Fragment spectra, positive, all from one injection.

{"Title": "F1", "PrecursorCharge": "1+", "PrecMz": 778.5591, "peaks": [[135.116, 7.3, "C10H15+"], [149.129, 7.7], [163.151, 5.8], [195.006, 6.4], [198.974, 4.6], [325.272, 5.9, "C20H37O3+"], [339.296, 5.4], [589.519, 100.0, "C38H69O4+"], [590.519, 58.5], [591.530, 11.6]]}
-> [M+NH4]+ of PG 35:2, C41H77O10P (rule-based lipid annotation). Eluted at 16.1 min.

{"Title": "F2", "PrecursorCharge": "1+", "PrecMz": 716.5228, "peaks": [[95.086, 5.3, "C7H11+"], [109.100, 5.1, "C8H13+"], [121.101, 7.9, "C9H13+"], [135.117, 4.3, "C10H15+"], [149.131, 4.1, "C11H17+"], [219.211, 3.7], [237.222, 7.6, "C16H29O+"], [265.252, 4.1, "C18H33O+"], [266.256, 3.1], [280.264, 4.8, "C18H34NO+"], [339.287, 3.4], [575.504, 100.0, "C37H67O4+"], [576.506, 43.2], [577.510, 6.8], [716.523, 30.3, "C39H75NO8P+ precursor"]]}
-> Fragments are those of a phosphatidylethanolamine. Mass fits PE 34:2, C39H74NO8P, as [M+H]+. Sum composition; the individual chains are not resolved. Eluted at 16.3 min.

{"Title": "F3", "PrecursorCharge": "1+", "PrecMz": 354.2798, "peaks": [[159.068, 5.5], [160.074, 1.0], [172.076, 13.6, "C11H10NO+"], [173.082, 2.4], [186.092, 3.4, "C12H12NO+"], [187.095, 0.7], [200.106, 0.5], [214.123, 0.5], [228.137, 1.4, "C15H18NO+"], [242.156, 0.8, "C16H20NO+"], [256.170, 0.6, "C17H22NO+ (C7H14 lost)"], [284.200, 0.6, "C19H26NO+ (C5H10 lost)"], [352.263, 1.5], [354.280, 100.0, "C24H36NO+ precursor"]]}
-> C24H36NO+; most likely C24H35NO as [M+H]+. No structure assigned. Class: Quinolines and derivatives. Eluted at 9.6 min.
Candidates for C24H35NO [M+H]+, with the chance of each: CCCCCCCCC=CCCCCCc1cc(=O)c2ccccc2[nH]1 (in silico) 0.12; other 0.88

{"Title": "F4", "PrecursorCharge": "1+", "PrecMz": 344.2589, "peaks": [[120.045, 2.5, "C7H6NO+"], [159.068, 29.6], [160.071, 3.3], [162.055, 10.9, "C9H8NO2+"], [172.075, 5.9, "C11H10NO+"], [173.082, 3.0], [175.062, 4.8], [186.089, 5.6], [237.222, 3.7, "C16H29O+"], [326.246, 2.6, "C22H32NO+ (H2O lost)"], [342.243, 4.5], [344.259, 100.0, "C22H34NO2+ precursor"]]}
-> Best ion formula, uncertain: C22H34NO2+. Class: Quinolines and derivatives. Eluted at 9.3 min.
Candidates for C22H33NO2 [M+H]+, with the chance of each: CCCCCCCCCCCCCc1cc(O)c2ccccc2[n+]1[O-] (in silico) 0.13; other 0.87

{"Title": "F5", "PrecursorCharge": "1+", "PrecMz": 288.1964, "peaks": [[130.062, 3.0], [146.060, 5.1, "C9H8NO+"], [147.068, 4.8], [162.055, 3.4, "C9H8NO2+"], [172.077, 2.6, "C11H10NO+"], [174.056, 3.5, "C10H8NO2+"], [175.062, 26.3], [176.065, 3.0], [186.055, 8.3], [188.070, 6.1, "C11H10NO2+"], [189.077, 3.2], [200.073, 2.8], [258.144, 2.4], [286.180, 17.4], [288.196, 100.0, "C18H26NO2+ precursor"]]}
-> Ion formula C18H26NO2+; adduct and structure open. Class: Quinolines and derivatives. Eluted at 9.0 min.

{"Title": "F6", "PrecursorCharge": "1+", "PrecMz": 766.5587, "peaks": [[135.115, 3.8], [239.238, 3.2], [265.253, 9.1, "C18H33O+"], [313.274, 6.3, "C19H37O3+"], [339.286, 3.3], [575.505, 4.8, "C37H67O4+"], [577.519, 100.0, "C37H69O4+"], [578.522, 49.9], [579.525, 10.3], [580.529, 3.6]]}
-> Ion formula C40H81NO10P+; adduct and structure open. Class: Glycerophospholipids. Eluted at 16.3 min.

{"Title": "F7", "PrecursorCharge": "1+", "PrecMz": 766.5577, "peaks": [[109.101, 4.4, "C8H13+"], [239.236, 5.4, "C16H31O+"], [265.252, 5.0, "C18H33O+"], [313.274, 9.6, "C19H37O3+"], [339.288, 4.3, "C21H39O3+"], [577.519, 100.0, "C37H69O4+"], [578.522, 46.6], [579.525, 16.6]]}
-> Ion formula C40H81NO10P+; adduct and structure open. Class: Glycerophospholipids. Eluted at 16.8 min.

{"Title": "F8", "PrecursorCharge": "1+", "PrecMz": 716.5221, "peaks": [[95.086, 4.4, "C7H11+"], [111.115, 3.5], [123.118, 3.3], [135.115, 6.6, "C10H15+"], [149.131, 4.2, "C11H17+"], [177.166, 3.6], [219.211, 3.9], [237.219, 7.0, "C16H29O+"], [238.225, 3.8], [265.253, 5.2, "C18H33O+"], [280.263, 9.4, "C18H34NO+"], [281.267, 3.4], [311.260, 6.6, "C19H35O3+"], [339.288, 5.1, "C21H39O3+"], [575.503, 100.0, "C37H67O4+"], [576.506, 48.0], [577.508, 11.2], [716.522, 41.5, "C39H75NO8P+ precursor"]]}
-> phosphatidylethanolamine; PE 34:2; C39H74NO8P; [M+H]+. Eluted at 16.8 min.

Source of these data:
Species: Pseudomonas aeruginosa
MS platform: maXis
Sample metadata: health: cystic fibrosis lung isolate; material: bacterial culture; medium: LB; strain: PAO1
Title: MicrobialIsolates CFlungs
